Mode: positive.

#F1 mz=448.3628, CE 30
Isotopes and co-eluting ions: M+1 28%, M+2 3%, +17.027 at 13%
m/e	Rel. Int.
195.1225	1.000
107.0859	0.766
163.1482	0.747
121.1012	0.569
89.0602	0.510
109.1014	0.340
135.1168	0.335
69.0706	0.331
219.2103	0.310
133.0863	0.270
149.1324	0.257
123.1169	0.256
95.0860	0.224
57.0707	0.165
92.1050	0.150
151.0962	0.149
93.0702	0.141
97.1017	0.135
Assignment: C24H50NO6+; most likely C24H46O6 as [M+NH4]+. No structure assigned. Retention 1.3 min.
Peak assignments: 57.0707: C4H9+; 69.0706: C5H9+; 93.0702: C7H9+; 95.0860: C7H11+; 97.1017: C7H13+; 107.0859: C8H11+; 109.1014: C8H13+; 121.1012: C9H13+; 123.1169: C9H15+; 135.1168: C10H15+; 149.1324: C11H17+; 151.0962: C6H15O4+; 163.1482: C12H19+; 195.1225: C8H19O5+

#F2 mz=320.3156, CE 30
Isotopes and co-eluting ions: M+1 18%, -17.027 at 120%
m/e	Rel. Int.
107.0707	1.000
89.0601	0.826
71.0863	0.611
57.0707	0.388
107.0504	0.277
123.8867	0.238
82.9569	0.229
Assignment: C18H42NO3+; most likely C18H38O3 as [M+NH4]+. No structure assigned. Retention 1.6 min.
Peak assignments: 57.0707: C4H9+; 71.0863: C5H11+; 107.0707: C4H11O3+
Structure candidates for C18H38O3 [M+NH4]+, most likely first: 2-(2-tetradecoxyethoxy)ethanol, CCCCCCCCCCCCCCOCCOCCO 0.50; other 0.50

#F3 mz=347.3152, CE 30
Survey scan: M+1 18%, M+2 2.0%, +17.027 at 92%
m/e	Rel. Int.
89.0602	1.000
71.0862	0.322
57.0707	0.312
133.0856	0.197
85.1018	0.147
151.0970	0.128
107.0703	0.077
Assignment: Composition C20H43O4+; not identified further. Possibly formed in the source. Retention 1.6 min.
Peak assignments: 57.0707: C4H9+; 71.0862: C5H11+; 85.1018: C6H13+; 107.0703: C4H11O3+; 151.0970: C6H15O4+

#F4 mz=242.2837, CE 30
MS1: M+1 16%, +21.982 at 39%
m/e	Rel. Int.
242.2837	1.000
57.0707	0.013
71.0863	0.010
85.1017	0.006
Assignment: Composition C16H36N+; not identified further. Likely class: Organonitrogen compounds. Retention 1.5 min.
Peak assignments: 57.0707: C4H9+; 71.0863: C5H11+; 85.1017: C6H13+; 242.2837: C16H36N+ precursor

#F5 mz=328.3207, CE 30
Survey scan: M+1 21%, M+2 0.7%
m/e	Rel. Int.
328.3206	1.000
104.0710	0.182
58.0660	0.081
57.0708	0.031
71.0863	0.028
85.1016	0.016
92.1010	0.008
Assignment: Composition C20H42NO2+; not identified further. Likely class: Carboxylic acids and derivatives. Retention 1.6 min.
Peak assignments: 57.0708: C4H9+; 58.0660: C3H8N+; 71.0863: C5H11+; 85.1016: C6H13+; 104.0710: C4H10NO2+; 328.3206: C20H42NO2+ precursor

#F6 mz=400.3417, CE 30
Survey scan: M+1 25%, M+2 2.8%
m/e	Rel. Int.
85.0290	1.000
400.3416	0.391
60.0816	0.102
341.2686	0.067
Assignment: Composition C23H46NO4+; not identified further. Likely class: Fatty Acyls. Retention 1.6 min.
Peak assignments: 60.0816: C3H10N+; 85.0290: C4H5O2+; 341.2686: C20H37O4+; 400.3416: C23H46NO4+ precursor

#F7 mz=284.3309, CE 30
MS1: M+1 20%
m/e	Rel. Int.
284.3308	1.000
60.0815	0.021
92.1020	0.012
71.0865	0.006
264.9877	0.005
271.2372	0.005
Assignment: Composition C19H42N+; not identified further. Likely class: Organonitrogen compounds. Retention 1.7 min.
Peak assignments: 60.0815: C3H10N+; 71.0865: C5H11+; 284.3308: C19H42N+ precursor
Structure candidates for C19H42N [M]+, most likely first: cetrimonium, CCCCCCCCCCCCCCCC[N+](C)(C)C 0.30; other 0.70

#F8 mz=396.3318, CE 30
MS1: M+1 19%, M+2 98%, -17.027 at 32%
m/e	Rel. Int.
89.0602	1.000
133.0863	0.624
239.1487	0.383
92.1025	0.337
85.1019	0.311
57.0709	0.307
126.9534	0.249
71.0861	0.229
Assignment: C20H46NO6+; most likely C20H42O6 as [M+NH4]+. No structure assigned. Likely class: Organooxygen compounds. Retention 1.3 min.
Peak assignments: 57.0709: C4H9+; 71.0861: C5H11+; 85.1019: C6H13+; 89.0602: C4H9O2+; 133.0863: C6H13O3+; 239.1487: C10H23O6+
Structure candidates for C20H42O6 [M+NH4]+, most likely first: 2-[2-[2-[2-(2-decoxyethoxy)ethoxy]ethoxy]ethoxy]ethanol, CCCCCCCCCCOCCOCCOCCOCCOCCO 0.52; CCCCC(C)CCCCOCCOCCOCCOCCOCCO 0.06; CCCCCCC(C)CCOCCOCCOCCOCCOCCO 0.05; CC(C)CCCCCCCOCCOCCOCCOCCOCCO 0.04; CCCCCC(C)CCCOCCOCCOCCOCCOCCO 0.04; other 0.29

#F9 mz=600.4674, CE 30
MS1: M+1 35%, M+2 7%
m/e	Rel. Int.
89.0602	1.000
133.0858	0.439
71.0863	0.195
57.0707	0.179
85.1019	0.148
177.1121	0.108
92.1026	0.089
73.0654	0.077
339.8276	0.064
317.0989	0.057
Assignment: Polidocanol, C30H62O10, [M+NH4]+, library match (level 2). SMILES CCCCCCCCCCCCOCCOCCOCCOCCOCCOCCOCCOCCOCCO The spectrum does not place double bonds or branches. Belongs to Organic oxygen compounds > Organooxygen compounds. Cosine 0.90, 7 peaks. Retention 1.6 min.
Peak assignments: 57.0707: C4H9+; 71.0863: C5H11+; 73.0654: C4H9O+; 85.1019: C6H13+; 89.0602: C4H9O2+; 133.0858: C6H13O3+; 177.1121: C8H17O4+

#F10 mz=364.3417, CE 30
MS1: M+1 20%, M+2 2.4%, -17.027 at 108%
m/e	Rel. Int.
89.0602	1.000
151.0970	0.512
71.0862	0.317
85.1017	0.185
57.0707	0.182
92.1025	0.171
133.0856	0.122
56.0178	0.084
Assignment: C20H46NO4+; most likely C20H42O4 as [M+NH4]+. No structure assigned. Likely class: Organooxygen compounds. Retention 1.6 min.
Peak assignments: 57.0707: C4H9+; 71.0862: C5H11+; 85.1017: C6H13+; 151.0970: C6H15O4+
Structure candidates for C20H42O4 [M+NH4]+, most likely first: 2-[2-(2-tetradecoxyethoxy)ethoxy]ethanol, CCCCCCCCCCCCCCOCCOCCOCCO 0.54; other 0.46

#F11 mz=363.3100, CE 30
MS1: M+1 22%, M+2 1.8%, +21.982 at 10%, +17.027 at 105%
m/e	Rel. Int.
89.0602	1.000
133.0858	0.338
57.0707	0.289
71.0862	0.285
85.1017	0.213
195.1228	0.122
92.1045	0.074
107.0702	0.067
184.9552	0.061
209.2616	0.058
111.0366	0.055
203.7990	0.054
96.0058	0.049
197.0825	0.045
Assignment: C20H42O5, [M+H]+: 3,6,9,12-Tetraoxatetracosan-1-ol or an isomer (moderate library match). O(CCOCCO)CCOCCOCCCCCCCCCCCC The spectrum does not place double bonds or branches. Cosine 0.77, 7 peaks. Retention 1.2 min.
Peak assignments: 57.0707: C4H9+; 71.0862: C5H11+; 85.1017: C6H13+; 107.0702: C4H11O3+; 195.1228: C8H19O5+

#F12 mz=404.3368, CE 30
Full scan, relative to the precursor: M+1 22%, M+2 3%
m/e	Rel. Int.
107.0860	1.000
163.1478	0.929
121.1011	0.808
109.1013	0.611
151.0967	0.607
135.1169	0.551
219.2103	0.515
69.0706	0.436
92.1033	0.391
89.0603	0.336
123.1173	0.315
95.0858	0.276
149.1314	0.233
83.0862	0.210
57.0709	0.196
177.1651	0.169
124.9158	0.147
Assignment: C22H46NO5+; most likely C22H42O5 as [M+NH4]+. No structure assigned. Retention 1.3 min.
Peak assignments: 57.0709: C4H9+; 69.0706: C5H9+; 83.0862: C6H11+; 95.0858: C7H11+; 107.0860: C8H11+; 109.1013: C8H13+; 121.1011: C9H13+; 123.1173: C9H15+; 135.1169: C10H15+; 151.0967: C6H15O4+; 163.1478: C12H19+; 177.1651: C13H21+

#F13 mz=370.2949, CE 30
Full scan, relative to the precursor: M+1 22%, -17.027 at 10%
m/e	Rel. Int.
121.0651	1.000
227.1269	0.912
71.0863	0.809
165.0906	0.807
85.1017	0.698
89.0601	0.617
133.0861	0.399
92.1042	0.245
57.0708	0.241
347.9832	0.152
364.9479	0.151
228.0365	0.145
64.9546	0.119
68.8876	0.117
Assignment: C21H40NO4+; most likely C21H36O4 as [M+NH4]+. No structure assigned. Likely class: Phenol ethers. Retention 1.6 min.
Peak assignments: 57.0708: C4H9+; 71.0863: C5H11+; 85.1017: C6H13+; 121.0651: C8H9O+; 165.0906: C10H13O2+
Structure candidates for C21H36O4 [M+NH4]+, most likely first: CCCCCCC(C)(C)c1ccc(OCCOCCOCCO)cc1 0.30; other 0.70

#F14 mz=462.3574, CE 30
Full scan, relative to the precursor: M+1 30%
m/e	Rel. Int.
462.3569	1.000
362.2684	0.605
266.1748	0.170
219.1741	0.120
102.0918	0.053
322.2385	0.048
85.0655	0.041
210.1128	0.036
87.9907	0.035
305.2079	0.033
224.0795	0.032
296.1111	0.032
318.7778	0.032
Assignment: Composition C28H48NO4+; not identified further. Retention 1.7 min.
Peak assignments: 85.0655: C5H9O+; 102.0918: C5H12NO+; 210.1128: C11H16NO3+; 219.1741: C15H23O+; 266.1748: C15H24NO3+; 322.2385: C19H32NO3+; 362.2684: C22H36NO3+; 462.3569: C28H48NO4+ precursor

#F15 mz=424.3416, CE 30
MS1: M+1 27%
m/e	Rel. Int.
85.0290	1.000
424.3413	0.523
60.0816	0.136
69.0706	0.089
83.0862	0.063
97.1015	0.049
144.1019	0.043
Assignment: Composition C25H46NO4+; not identified further. Likely class: Fatty Acyls. Retention 1.5 min.
Peak assignments: 60.0816: C3H10N+; 69.0706: C5H9+; 83.0862: C6H11+; 85.0290: C4H5O2+; 97.1015: C7H13+; 144.1019: C7H14NO2+; 424.3413: C25H46NO4+ precursor

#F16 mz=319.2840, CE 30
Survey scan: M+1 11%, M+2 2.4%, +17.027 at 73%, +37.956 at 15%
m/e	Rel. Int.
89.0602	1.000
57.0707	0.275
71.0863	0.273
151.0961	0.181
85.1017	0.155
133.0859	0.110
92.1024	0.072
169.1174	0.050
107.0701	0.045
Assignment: Level 2: Triethylene Glycol Monododecyl Ether | C18H38O4 | [M+H]+ | CCCCCCCCCCCCOCCOCCOCCO Chain, branch and double-bond positions are not determined. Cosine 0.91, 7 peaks. Retention 1.2 min.
Peak assignments: 57.0707: C4H9+; 71.0863: C5H11+; 85.1017: C6H13+; 107.0701: C4H11O3+; 151.0961: C6H15O4+

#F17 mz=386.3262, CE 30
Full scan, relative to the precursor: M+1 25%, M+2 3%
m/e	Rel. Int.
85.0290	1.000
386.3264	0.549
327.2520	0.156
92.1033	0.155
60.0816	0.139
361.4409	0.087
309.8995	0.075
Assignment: acylcarnitine; CAR 15:0; C22H43NO4; [M+H]+. Retention 1.4 min.
Peak assignments: 60.0816: C3H10N+; 85.0290: C4H5O2+; 386.3264: C22H44NO4+ precursor

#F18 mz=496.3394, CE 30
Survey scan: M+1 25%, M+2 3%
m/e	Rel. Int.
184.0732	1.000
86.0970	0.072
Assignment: Composition C24H51NO7P+; not identified further. Likely class: Glycerophospholipids. Retention 1.6 min.
Peak assignments: 86.0970: C5H12N+; 184.0732: C5H15NO4P+

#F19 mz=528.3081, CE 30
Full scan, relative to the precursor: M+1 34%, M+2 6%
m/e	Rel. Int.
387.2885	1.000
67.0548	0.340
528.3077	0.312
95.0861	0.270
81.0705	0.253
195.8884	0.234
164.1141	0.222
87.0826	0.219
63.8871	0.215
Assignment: LPE 22:5, C27H46NO7P, [M+H]+; lysophosphatidylethanolamine by its class-specific fragments. Retention 1.7 min.
Peak assignments: 67.0548: C5H7+; 81.0705: C6H9+; 95.0861: C7H11+; 528.3077: C27H47NO7P+ precursor

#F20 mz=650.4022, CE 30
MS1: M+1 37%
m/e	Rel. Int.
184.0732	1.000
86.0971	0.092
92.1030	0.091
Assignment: Lipid PC 24:2;O2 (C32H61NO10P, [M]+); chains and positions are not fixed. Retention 1.7 min.
Peak assignments: 86.0971: C5H12N+; 184.0732: C5H15NO4P+

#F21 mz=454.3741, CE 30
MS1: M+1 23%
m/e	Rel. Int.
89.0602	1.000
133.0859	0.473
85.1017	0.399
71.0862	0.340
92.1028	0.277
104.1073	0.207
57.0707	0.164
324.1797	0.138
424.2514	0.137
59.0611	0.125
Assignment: Composition C23H52NO7+; not identified further. Likely class: Organooxygen compounds. Retention 1.5 min.
Peak assignments: 57.0707: C4H9+; 71.0862: C5H11+; 85.1017: C6H13+; 89.0602: C4H9O2+; 133.0859: C6H13O3+

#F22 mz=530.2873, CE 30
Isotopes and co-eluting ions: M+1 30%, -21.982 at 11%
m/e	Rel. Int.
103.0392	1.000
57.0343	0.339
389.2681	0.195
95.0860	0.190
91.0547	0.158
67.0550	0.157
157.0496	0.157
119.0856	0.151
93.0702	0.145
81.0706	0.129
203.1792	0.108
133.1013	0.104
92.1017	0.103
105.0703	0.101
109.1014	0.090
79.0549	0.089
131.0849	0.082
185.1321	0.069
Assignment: Composition C26H45NO8P+; not identified further. Likely class: Glycerophospholipids. Retention 1.6 min.
Peak assignments: 57.0343: C3H5O+; 67.0550: C5H7+; 79.0549: C6H7+; 81.0706: C6H9+; 91.0547: C7H7+; 93.0702: C7H9+; 95.0860: C7H11+; 103.0392: C4H7O3+; 105.0703: C8H9+; 109.1014: C8H13+; 119.0856: C9H11+; 133.1013: C10H13+; 157.0496: C7H9O4+; 185.1321: C14H17+; 203.1792: C15H23+; 389.2681: C24H37O4+

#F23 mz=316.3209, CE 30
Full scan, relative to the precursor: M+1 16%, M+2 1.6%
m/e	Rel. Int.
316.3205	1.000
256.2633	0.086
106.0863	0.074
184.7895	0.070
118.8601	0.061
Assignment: Composition C19H42NO2+; not identified further. Retention 1.6 min.
Peak assignments: 106.0863: C4H12NO2+; 256.2633: C16H34NO+; 316.3205: C19H42NO2+ precursor
Structure candidates for C19H38O2 [M+NH4]+, most likely first: FA 19:0, CCCCCCCCCCCCCCCCCCC(=O)O 0.30; Methyl stearate, CCCCCCCCCCCCCCCCCC(=O)OC 0.13; other 0.57

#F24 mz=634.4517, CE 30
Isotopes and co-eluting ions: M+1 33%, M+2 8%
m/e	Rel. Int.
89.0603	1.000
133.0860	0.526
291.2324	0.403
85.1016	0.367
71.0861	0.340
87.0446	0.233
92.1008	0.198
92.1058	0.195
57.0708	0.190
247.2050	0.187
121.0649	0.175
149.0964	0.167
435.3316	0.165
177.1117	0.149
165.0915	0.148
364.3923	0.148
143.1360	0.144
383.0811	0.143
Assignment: Formula C33H60O10, ion [M+NH4]+. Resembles Nonoxynol-9 (c1(CCCCCCCCC)ccc(OCCOCCOCCOCCOCCOCCOCCOCCOCCO)cc1) but not peak for peak; possibly an isomer. Class: Phenol ethers. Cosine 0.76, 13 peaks. Retention 1.5 min.
Peak assignments: 57.0708: C4H9+; 71.0861: C5H11+; 85.1016: C6H13+; 87.0446: C4H7O2+; 89.0603: C4H9O2+; 121.0649: C8H9O+; 133.0860: C6H13O3+; 149.0964: C10H13O+; 165.0915: C10H13O2+; 177.1117: C8H17O4+; 291.2324: C19H31O2+

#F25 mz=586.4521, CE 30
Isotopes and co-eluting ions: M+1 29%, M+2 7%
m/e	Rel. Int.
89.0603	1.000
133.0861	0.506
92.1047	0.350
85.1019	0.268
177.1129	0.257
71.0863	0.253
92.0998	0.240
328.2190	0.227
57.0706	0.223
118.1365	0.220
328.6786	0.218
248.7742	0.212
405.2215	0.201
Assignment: C29H64NO10+; most likely C29H60O10 as [M+NH4]+. No structure assigned. Likely class: Organooxygen compounds. Retention 1.4 min.
Peak assignments: 57.0706: C4H9+; 71.0863: C5H11+; 85.1019: C6H13+; 89.0603: C4H9O2+; 133.0861: C6H13O3+; 177.1129: C8H17O4+
Structure candidates for C29H60O10 [M+NH4]+, most likely first: CCCCCCCCCCCOCCOCCOCCOCCOCCOCCOCCOCCOCCO 0.52; other 0.48

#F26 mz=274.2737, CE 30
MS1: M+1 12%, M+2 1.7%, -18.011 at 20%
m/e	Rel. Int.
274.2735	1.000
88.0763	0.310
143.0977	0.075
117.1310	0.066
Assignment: Composition C16H36NO2+; not identified further. Retention 1.3 min.
Peak assignments: 88.0763: C4H10NO+; 274.2735: C16H36NO2+ precursor
Structure candidates, most likely first: Palmitic acid, CCCCCCCCCCCCCCCC(=O)O as [M+NH4]+ 0.30; Lauryldiethanolamine, CCCCCCCCCCCCN(CCO)CCO as [M+H]+ 0.06; other 0.64

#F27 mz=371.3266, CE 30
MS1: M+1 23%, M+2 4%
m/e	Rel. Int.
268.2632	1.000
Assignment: Composition C21H43N2O3+; not identified further. Retention 1.3 min.
Peak assignments: 268.2632: C17H34NO+

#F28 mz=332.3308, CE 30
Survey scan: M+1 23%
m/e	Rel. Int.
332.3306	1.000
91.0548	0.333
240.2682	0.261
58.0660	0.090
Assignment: Benzyl-dimethyl-tetradecylammonium, CCCCCCCCCCCCCC[N+](C)(C)Cc1ccccc1 or a close isomer (C23H42N, [M]+). Likely class: Benzene and substituted derivatives. Retention 1.6 min.
Peak assignments: 58.0660: C3H8N+; 91.0548: C7H7+; 240.2682: C16H34N+; 332.3306: C23H42N+ precursor
Structure candidates for C23H42N [M]+, most likely first: Benzyl-dimethyl-tetradecylammonium, CCCCCCCCCCCCCC[N+](C)(C)Cc1ccccc1 0.96; other 0.04

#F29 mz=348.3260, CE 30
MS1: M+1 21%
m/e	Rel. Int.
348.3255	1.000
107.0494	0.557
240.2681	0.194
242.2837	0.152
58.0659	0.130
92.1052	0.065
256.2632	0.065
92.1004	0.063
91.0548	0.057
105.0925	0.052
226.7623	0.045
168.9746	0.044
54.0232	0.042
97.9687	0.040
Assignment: Composition C23H42NO+; not identified further. Retention 1.4 min.
Peak assignments: 58.0659: C3H8N+; 91.0548: C7H7+; 107.0494: C7H7O+; 256.2632: C16H34NO+; 348.3255: C23H42NO+ precursor
Structure candidates for C23H42NO [M]+, most likely first: CCCCCCCCCCCCCC[N+](C)(C)Cc1cccc(O)c1 (in silico) 0.08; CCCCCCCCCCCCCC[N+](C)(C)C(O)c1ccccc1 (in silico) 0.04; other 0.88

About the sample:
Organism or sample type: Homo sapiens
Acquired on: Thermo Q Exactive Orbitrap
Extract: MeOH:MeCN:H2O (5:3:2)
Method: lipidomics, positive mode
Material: cultured CD34+-derived reticulocytes
Project: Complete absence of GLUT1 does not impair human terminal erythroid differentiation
